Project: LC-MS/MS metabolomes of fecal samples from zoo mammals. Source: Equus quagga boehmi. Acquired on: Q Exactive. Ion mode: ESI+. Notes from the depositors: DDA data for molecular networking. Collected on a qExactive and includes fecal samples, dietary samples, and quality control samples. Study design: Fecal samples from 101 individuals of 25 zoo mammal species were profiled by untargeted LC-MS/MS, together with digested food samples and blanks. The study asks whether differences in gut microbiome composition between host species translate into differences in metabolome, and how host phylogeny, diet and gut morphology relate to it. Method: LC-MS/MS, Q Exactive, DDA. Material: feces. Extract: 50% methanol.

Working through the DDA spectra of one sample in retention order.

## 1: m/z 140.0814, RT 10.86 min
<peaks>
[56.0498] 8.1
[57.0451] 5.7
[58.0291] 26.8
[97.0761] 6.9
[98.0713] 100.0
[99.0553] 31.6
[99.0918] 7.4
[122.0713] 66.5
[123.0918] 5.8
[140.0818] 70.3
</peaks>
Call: Ion formula C6H10N3O+; adduct and structure open.
Assigned peaks: 56.0498 = C3H6N+ (C3H4N2O lost); 57.0451 = C2H5N2+ (C4H5NO lost); 58.0291 = C2H4NO+ (C4H6N2 lost); 97.0761 = C5H9N2+ (HNCO lost); 98.0713 = C4H8N3+ (C2H2O lost); 99.0553 = C4H7N2O+ (C2H3N lost); 122.0713 = C6H8N3+ (H2O lost); 140.0818 = precursor

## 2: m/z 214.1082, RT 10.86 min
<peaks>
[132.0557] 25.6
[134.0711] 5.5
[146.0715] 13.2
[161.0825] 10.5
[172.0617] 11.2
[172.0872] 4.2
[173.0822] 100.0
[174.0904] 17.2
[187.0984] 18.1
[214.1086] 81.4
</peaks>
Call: Ion formula C11H12N5+; adduct and structure open.
Assigned peaks: 132.0557 = C7H6N3+ (C4H6N2 lost); 134.0711 = C7H8N3+ (C4H4N2 lost); 146.0715 = C8H8N3+ (C3H4N2 lost); 161.0825 = C8H9N4+ (C3H3N lost); 172.0617 = C8H6N5+ (C3H6 lost); 172.0872 = C10H10N3+ (CH2N2 lost); 173.0822 = C9H9N4+ (C2H3N lost); 174.0904 = C9H10N4+•; 187.0984 = C10H11N4+ (HCN lost); 214.1086 = precursor

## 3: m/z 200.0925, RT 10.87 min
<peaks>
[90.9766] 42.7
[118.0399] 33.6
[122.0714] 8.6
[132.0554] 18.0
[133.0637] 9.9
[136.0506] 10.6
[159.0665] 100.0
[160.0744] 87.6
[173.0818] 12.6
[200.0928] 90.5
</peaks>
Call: Ion formula C10H10N5+; adduct and structure open.
Assigned peaks: 118.0399 = C6H4N3+ (C4H6N2 lost); 122.0714 = C6H8N3+ (C4H2N2 lost); 132.0554 = C7H6N3+ (C3H4N2 lost); 159.0665 = C8H7N4+ (C2H3N lost); 160.0744 = C8H8N4+•; 173.0818 = C9H9N4+ (HCN lost); 200.0928 = precursor

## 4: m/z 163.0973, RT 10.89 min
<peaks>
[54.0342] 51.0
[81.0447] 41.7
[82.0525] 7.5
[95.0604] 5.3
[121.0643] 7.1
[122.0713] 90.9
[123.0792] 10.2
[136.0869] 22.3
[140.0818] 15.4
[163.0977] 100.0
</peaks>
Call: Ion formula C8H11N4+; adduct and structure open.
Assigned peaks: 54.0342 = C3H4N+; 81.0447 = C4H5N2+ (C4H6N2 lost); 95.0604 = C5H7N2+ (C3H4N2 lost); 122.0713 = C6H8N3+ (C2H3N lost); 123.0792 = C6H9N3+•; 136.0869 = C7H10N3+ (HCN lost); 163.0977 = precursor

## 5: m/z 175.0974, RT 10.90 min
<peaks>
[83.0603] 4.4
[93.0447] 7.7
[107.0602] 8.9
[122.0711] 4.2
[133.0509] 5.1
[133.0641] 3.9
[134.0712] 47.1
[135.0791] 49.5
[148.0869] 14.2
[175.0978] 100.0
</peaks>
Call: Ion formula C9H11N4+; adduct and structure open.
Assigned peaks: 83.0603 = C4H7N2+ (C5H4N2 lost); 93.0447 = C5H5N2+ (C4H6N2 lost); 107.0602 = C6H7N2+ (C3H4N2 lost); 122.0711 = C6H8N3+ (C3H3N lost); 133.0509 = C6H5N4+ (C3H6 lost); 134.0712 = C7H8N3+ (C2H3N lost); 135.0791 = C7H9N3+•; 148.0869 = C8H10N3+ (HCN lost); 175.0978 = precursor

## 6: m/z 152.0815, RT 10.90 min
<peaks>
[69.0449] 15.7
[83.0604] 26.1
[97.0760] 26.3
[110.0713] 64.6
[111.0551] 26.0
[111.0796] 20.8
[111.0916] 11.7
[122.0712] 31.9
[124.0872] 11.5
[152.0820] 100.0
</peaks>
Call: Ion formula C7H10N3O+; adduct and structure open.
Assigned peaks: 69.0449 = C3H5N2+ (C4H5NO lost); 83.0604 = C4H7N2+ (C3H3NO lost); 97.0760 = C5H9N2+ (C2HNO lost); 110.0713 = C5H8N3+ (C2H2O lost); 111.0551 = C5H7N2O+ (C2H3N lost); 122.0712 = C6H8N3+ (CH2O lost); 124.0872 = C6H10N3+ (CO lost); 152.0820 = precursor

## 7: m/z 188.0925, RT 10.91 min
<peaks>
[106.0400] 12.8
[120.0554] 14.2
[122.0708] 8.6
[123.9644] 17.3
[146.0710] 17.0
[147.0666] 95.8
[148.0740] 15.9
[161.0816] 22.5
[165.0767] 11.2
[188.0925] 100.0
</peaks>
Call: Ion formula C9H10N5+; adduct and structure open.
Assigned peaks: 106.0400 = C5H4N3+ (C4H6N2 lost); 120.0554 = C6H6N3+ (C3H4N2 lost); 122.0708 = C6H8N3+ (C3H2N2 lost); 146.0710 = C8H8N3+ (CH2N2 lost); 147.0666 = C7H7N4+ (C2H3N lost); 148.0740 = C7H8N4+•; 161.0816 = C8H9N4+ (HCN lost); 188.0925 = precursor

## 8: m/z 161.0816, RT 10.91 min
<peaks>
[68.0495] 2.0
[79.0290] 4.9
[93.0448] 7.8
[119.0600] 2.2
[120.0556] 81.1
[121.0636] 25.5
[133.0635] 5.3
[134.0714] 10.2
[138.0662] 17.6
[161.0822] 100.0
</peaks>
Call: Ion formula C8H9N4+; adduct and structure open.
Assigned peaks: 79.0290 = C4H3N2+ (C4H6N2 lost); 93.0448 = C5H5N2+ (C3H4N2 lost); 120.0556 = C6H6N3+ (C2H3N lost); 121.0636 = C6H7N3+•; 134.0714 = C7H8N3+ (HCN lost); 161.0822 = precursor

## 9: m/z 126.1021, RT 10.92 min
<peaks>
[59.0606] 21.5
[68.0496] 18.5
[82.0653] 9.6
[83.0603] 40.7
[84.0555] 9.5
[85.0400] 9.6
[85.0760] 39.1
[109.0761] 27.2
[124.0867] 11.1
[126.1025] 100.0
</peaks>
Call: Ion formula C6H12N3+; adduct and structure open.
Assigned peaks: 59.0606 = C2H7N2+ (C4H5N lost); 68.0496 = C4H6N+ (C2H6N2 lost); 82.0653 = C5H8N+ (CH4N2 lost); 83.0603 = C4H7N2+ (C2H5N lost); 84.0555 = C3H6N3+ (C3H6 lost); 85.0760 = C4H9N2+ (C2H3N lost); 109.0761 = C6H9N2+ (NH3 lost); 126.1025 = precursor

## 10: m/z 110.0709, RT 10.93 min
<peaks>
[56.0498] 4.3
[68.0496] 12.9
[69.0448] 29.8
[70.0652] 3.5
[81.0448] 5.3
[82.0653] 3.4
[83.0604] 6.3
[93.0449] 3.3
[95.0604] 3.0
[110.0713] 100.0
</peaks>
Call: Ion formula C5H8N3+; adduct and structure open.
Assigned peaks: 56.0498 = C3H6N+ (C2H2N2 lost); 68.0496 = C4H6N+ (CH2N2 lost); 69.0448 = C3H5N2+ (C2H3N lost); 70.0652 = C4H8N+ (CN2 lost); 81.0448 = C4H5N2+ (CH3N lost); 83.0604 = C4H7N2+ (HCN lost); 93.0449 = C5H5N2+ (NH3 lost); 110.0713 = precursor

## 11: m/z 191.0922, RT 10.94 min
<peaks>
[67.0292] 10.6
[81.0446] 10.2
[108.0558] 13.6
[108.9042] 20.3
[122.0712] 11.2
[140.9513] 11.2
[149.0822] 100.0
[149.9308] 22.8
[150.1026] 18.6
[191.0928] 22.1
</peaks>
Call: Ion formula C9H11N4O+; adduct and structure open.
Assigned peaks: 67.0292 = C3H3N2+; 81.0446 = C4H5N2+; 108.0558 = C5H6N3+ (C4H5NO lost); 122.0712 = C6H8N3+ (C3H3NO lost); 149.0822 = C7H9N4+ (C2H2O lost); 191.0928 = precursor

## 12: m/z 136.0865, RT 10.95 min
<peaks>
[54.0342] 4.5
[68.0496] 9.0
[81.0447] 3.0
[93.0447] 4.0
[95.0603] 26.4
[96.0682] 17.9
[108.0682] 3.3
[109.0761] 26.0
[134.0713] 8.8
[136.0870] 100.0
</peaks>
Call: Ion formula C7H10N3+; adduct and structure open.
Assigned peaks: 54.0342 = C3H4N+ (C4H6N2 lost); 68.0496 = C4H6N+ (C3H4N2 lost); 81.0447 = C4H5N2+ (C3H5N lost); 93.0447 = C5H5N2+ (C2H5N lost); 95.0603 = C5H7N2+ (C2H3N lost); 108.0682 = C6H8N2+•; 109.0761 = C6H9N2+ (HCN lost); 136.0870 = precursor

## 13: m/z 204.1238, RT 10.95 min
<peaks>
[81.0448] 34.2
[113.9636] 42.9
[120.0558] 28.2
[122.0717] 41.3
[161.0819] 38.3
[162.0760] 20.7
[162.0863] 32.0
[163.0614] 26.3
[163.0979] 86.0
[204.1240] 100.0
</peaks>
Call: Ion formula C10H14N5+; adduct and structure open.
Assigned peaks: 81.0448 = C4H5N2+; 120.0558 = C6H6N3+ (C4H8N2 lost); 122.0717 = C6H8N3+ (C4H6N2 lost); 161.0819 = C8H9N4+ (C2H5N lost); 163.0979 = C8H11N4+ (C2H3N lost); 204.1240 = precursor

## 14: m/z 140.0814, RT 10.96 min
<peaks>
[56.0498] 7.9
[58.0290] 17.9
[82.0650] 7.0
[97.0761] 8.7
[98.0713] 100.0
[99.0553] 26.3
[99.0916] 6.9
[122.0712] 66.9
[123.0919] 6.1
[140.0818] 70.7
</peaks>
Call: Ion formula C6H10N3O+; adduct and structure open.
Assigned peaks: 56.0498 = C3H6N+ (C3H4N2O lost); 58.0290 = C2H4NO+ (C4H6N2 lost); 82.0650 = C5H8N+ (CH2N2O lost); 97.0761 = C5H9N2+ (HNCO lost); 98.0713 = C4H8N3+ (C2H2O lost); 99.0553 = C4H7N2O+ (C2H3N lost); 122.0712 = C6H8N3+ (H2O lost); 140.0818 = precursor

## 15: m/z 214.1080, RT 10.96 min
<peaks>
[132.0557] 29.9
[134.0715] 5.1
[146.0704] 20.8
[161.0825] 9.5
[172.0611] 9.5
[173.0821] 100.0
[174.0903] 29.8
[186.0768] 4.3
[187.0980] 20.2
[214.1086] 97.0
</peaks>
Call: Ion formula C11H12N5+; adduct and structure open.
Assigned peaks: 132.0557 = C7H6N3+ (C4H6N2 lost); 134.0715 = C7H8N3+ (C4H4N2 lost); 146.0704 = C8H8N3+ (C3H4N2 lost); 161.0825 = C8H9N4+ (C3H3N lost); 172.0611 = C8H6N5+ (C3H6 lost); 173.0821 = C9H9N4+ (C2H3N lost); 174.0903 = C9H10N4+•; 186.0768 = C9H8N5+ (C2H4 lost); 187.0980 = C10H11N4+ (HCN lost); 214.1086 = precursor

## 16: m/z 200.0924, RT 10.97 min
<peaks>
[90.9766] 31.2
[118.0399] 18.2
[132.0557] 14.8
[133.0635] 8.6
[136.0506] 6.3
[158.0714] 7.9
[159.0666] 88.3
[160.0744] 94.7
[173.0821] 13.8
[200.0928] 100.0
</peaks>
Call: Ion formula C10H10N5+; adduct and structure open.
Assigned peaks: 118.0399 = C6H4N3+ (C4H6N2 lost); 132.0557 = C7H6N3+ (C3H4N2 lost); 158.0714 = C9H8N3+ (CH2N2 lost); 159.0666 = C8H7N4+ (C2H3N lost); 160.0744 = C8H8N4+•; 173.0821 = C9H9N4+ (HCN lost); 200.0928 = precursor

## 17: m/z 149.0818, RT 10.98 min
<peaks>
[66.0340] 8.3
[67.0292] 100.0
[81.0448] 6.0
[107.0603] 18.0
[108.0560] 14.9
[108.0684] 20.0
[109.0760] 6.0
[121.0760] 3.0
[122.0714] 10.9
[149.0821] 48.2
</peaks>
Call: Ion formula C7H9N4+; adduct and structure open.
Assigned peaks: 66.0340 = C4H4N+ (C3H5N3 lost); 67.0292 = C3H3N2+ (C4H6N2 lost); 81.0448 = C4H5N2+ (C3H4N2 lost); 107.0603 = C6H7N2+ (CH2N2 lost); 108.0560 = C5H6N3+ (C2H3N lost); 108.0684 = C6H8N2+•; 109.0760 = C6H9N2+ (CN2 lost); 122.0714 = C6H8N3+ (HCN lost); 149.0821 = precursor

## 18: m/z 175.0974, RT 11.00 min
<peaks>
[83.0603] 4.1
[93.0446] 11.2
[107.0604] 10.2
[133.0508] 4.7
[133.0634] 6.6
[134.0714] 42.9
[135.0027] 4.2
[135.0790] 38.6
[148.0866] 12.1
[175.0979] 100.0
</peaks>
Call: Ion formula C9H11N4+; adduct and structure open.
Assigned peaks: 83.0603 = C4H7N2+ (C5H4N2 lost); 93.0446 = C5H5N2+ (C4H6N2 lost); 107.0604 = C6H7N2+ (C3H4N2 lost); 133.0508 = C6H5N4+ (C3H6 lost); 133.0634 = C7H7N3+•; 134.0714 = C7H8N3+ (C2H3N lost); 135.0790 = C7H9N3+•; 148.0866 = C8H10N3+ (HCN lost); 175.0979 = precursor

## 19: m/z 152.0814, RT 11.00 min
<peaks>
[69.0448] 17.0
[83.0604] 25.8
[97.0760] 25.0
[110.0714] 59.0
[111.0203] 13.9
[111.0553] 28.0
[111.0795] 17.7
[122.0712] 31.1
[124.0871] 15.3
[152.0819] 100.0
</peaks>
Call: Ion formula C7H10N3O+; adduct and structure open.
Assigned peaks: 69.0448 = C3H5N2+ (C4H5NO lost); 83.0604 = C4H7N2+ (C3H3NO lost); 97.0760 = C5H9N2+ (C2HNO lost); 110.0714 = C5H8N3+ (C2H2O lost); 111.0553 = C5H7N2O+ (C2H3N lost); 122.0712 = C6H8N3+ (CH2O lost); 124.0871 = C6H10N3+ (CO lost); 152.0819 = precursor

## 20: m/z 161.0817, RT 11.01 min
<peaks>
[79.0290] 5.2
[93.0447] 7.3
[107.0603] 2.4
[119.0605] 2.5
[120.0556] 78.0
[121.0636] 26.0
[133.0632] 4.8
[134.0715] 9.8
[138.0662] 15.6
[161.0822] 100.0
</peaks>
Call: Ion formula C8H9N4+; adduct and structure open.
Assigned peaks: 79.0290 = C4H3N2+ (C4H6N2 lost); 93.0447 = C5H5N2+ (C3H4N2 lost); 120.0556 = C6H6N3+ (C2H3N lost); 121.0636 = C6H7N3+•; 134.0715 = C7H8N3+ (HCN lost); 161.0822 = precursor

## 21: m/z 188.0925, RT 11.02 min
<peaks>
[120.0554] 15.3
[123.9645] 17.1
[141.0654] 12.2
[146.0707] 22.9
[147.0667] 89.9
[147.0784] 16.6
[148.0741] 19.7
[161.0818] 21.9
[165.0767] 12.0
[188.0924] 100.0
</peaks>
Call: Ion formula C9H10N5+; adduct and structure open.
Assigned peaks: 120.0554 = C6H6N3+ (C3H4N2 lost); 146.0707 = C8H8N3+ (CH2N2 lost); 147.0667 = C7H7N4+ (C2H3N lost); 147.0784 = C8H9N3+•; 148.0741 = C7H8N4+•; 161.0818 = C8H9N4+ (HCN lost); 188.0924 = precursor

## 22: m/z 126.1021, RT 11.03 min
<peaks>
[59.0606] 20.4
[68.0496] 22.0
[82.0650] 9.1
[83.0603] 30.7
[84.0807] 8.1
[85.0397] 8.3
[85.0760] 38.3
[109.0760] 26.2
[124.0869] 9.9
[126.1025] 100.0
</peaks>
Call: Ion formula C6H12N3+; adduct and structure open.
Assigned peaks: 59.0606 = C2H7N2+ (C4H5N lost); 68.0496 = C4H6N+ (C2H6N2 lost); 82.0650 = C5H8N+ (CH4N2 lost); 83.0603 = C4H7N2+ (C2H5N lost); 84.0807 = C5H10N+ (CH2N2 lost); 85.0760 = C4H9N2+ (C2H3N lost); 109.0760 = C6H9N2+ (NH3 lost); 126.1025 = precursor

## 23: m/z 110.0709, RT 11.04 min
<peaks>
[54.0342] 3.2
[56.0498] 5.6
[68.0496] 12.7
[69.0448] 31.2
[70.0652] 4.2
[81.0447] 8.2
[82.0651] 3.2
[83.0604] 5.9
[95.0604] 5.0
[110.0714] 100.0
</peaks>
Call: Ion formula C5H8N3+; adduct and structure open.
Assigned peaks: 54.0342 = C3H4N+ (C2H4N2 lost); 56.0498 = C3H6N+ (C2H2N2 lost); 68.0496 = C4H6N+ (CH2N2 lost); 69.0448 = C3H5N2+ (C2H3N lost); 70.0652 = C4H8N+ (CN2 lost); 81.0447 = C4H5N2+ (CH3N lost); 83.0604 = C4H7N2+ (HCN lost); 110.0714 = precursor

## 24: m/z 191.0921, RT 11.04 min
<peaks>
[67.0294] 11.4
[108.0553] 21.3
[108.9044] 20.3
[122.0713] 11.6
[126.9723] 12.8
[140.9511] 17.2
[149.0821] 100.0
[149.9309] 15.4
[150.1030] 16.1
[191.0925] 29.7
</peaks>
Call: Ion formula C9H11N4O+; adduct and structure open.
Assigned peaks: 67.0294 = C3H3N2+; 108.0553 = C5H6N3+ (C4H5NO lost); 122.0713 = C6H8N3+ (C3H3NO lost); 149.0821 = C7H9N4+ (C2H2O lost); 191.0925 = precursor

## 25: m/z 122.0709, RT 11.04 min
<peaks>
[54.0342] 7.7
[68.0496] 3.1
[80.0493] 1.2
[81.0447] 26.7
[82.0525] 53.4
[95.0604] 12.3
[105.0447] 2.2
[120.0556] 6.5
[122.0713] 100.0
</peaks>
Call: Ion formula C6H8N3+; adduct and structure open.
Assigned peaks: 54.0342 = C3H4N+ (C3H4N2 lost); 68.0496 = C4H6N+ (C2H2N2 lost); 81.0447 = C4H5N2+ (C2H3N lost); 95.0604 = C5H7N2+ (HCN lost); 105.0447 = C6H5N2+ (NH3 lost); 122.0713 = precursor

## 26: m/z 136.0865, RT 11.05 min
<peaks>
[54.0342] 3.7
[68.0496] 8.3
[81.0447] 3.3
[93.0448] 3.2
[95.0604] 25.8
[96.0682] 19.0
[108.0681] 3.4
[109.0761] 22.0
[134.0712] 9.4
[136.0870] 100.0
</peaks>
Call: Ion formula C7H10N3+; adduct and structure open.
Assigned peaks: 54.0342 = C3H4N+ (C4H6N2 lost); 68.0496 = C4H6N+ (C3H4N2 lost); 81.0447 = C4H5N2+ (C3H5N lost); 93.0448 = C5H5N2+ (C2H5N lost); 95.0604 = C5H7N2+ (C2H3N lost); 108.0681 = C6H8N2+•; 109.0761 = C6H9N2+ (HCN lost); 136.0870 = precursor

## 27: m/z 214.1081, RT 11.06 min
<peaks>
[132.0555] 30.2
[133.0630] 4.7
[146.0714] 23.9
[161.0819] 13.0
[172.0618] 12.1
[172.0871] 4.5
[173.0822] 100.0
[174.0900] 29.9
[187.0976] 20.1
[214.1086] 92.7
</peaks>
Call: Ion formula C11H12N5+; adduct and structure open.
Assigned peaks: 132.0555 = C7H6N3+ (C4H6N2 lost); 146.0714 = C8H8N3+ (C3H4N2 lost); 161.0819 = C8H9N4+ (C3H3N lost); 172.0618 = C8H6N5+ (C3H6 lost); 172.0871 = C10H10N3+ (CH2N2 lost); 173.0822 = C9H9N4+ (C2H3N lost); 174.0900 = C9H10N4+•; 187.0976 = C10H11N4+ (HCN lost); 214.1086 = precursor

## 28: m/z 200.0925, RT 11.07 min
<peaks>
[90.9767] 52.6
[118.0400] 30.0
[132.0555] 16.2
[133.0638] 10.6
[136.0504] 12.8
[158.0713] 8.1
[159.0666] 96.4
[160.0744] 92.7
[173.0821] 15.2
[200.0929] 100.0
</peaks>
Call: Ion formula C10H10N5+; adduct and structure open.
Assigned peaks: 118.0400 = C6H4N3+ (C4H6N2 lost); 132.0555 = C7H6N3+ (C3H4N2 lost); 133.0638 = C7H7N3+•; 158.0713 = C9H8N3+ (CH2N2 lost); 159.0666 = C8H7N4+ (C2H3N lost); 160.0744 = C8H8N4+•; 173.0821 = C9H9N4+ (HCN lost); 200.0929 = precursor

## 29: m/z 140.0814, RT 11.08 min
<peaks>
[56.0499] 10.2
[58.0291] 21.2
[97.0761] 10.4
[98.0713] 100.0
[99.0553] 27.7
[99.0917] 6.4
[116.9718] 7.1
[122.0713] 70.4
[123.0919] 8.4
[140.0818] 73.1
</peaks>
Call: Ion formula C6H10N3O+; adduct and structure open.
Assigned peaks: 56.0499 = C3H6N+ (C3H4N2O lost); 58.0291 = C2H4NO+ (C4H6N2 lost); 97.0761 = C5H9N2+ (HNCO lost); 98.0713 = C4H8N3+ (C2H2O lost); 99.0553 = C4H7N2O+ (C2H3N lost); 122.0713 = C6H8N3+ (H2O lost); 140.0818 = precursor

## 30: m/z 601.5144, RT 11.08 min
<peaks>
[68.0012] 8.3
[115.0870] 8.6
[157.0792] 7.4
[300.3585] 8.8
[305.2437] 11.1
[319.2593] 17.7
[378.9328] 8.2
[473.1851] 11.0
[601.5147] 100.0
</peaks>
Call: No annotation.
